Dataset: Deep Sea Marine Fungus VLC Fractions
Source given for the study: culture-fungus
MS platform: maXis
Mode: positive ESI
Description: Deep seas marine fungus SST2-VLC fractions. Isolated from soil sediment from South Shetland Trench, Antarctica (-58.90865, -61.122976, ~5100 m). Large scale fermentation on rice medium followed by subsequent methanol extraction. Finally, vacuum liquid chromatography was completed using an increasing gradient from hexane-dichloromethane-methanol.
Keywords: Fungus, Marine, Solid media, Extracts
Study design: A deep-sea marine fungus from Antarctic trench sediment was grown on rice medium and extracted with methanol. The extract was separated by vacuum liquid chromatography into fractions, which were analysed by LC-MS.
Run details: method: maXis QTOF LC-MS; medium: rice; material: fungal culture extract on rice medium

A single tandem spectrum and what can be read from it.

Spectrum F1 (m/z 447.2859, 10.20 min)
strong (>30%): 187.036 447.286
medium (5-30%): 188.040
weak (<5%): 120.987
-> C28H40NaO3+; most likely C28H40O3 as [M+Na]+. No structure assigned. (p = 0.93).
Annotated peaks: 447.286 C28H40NaO3+ precursor; 187.036 C9H8NaO3+
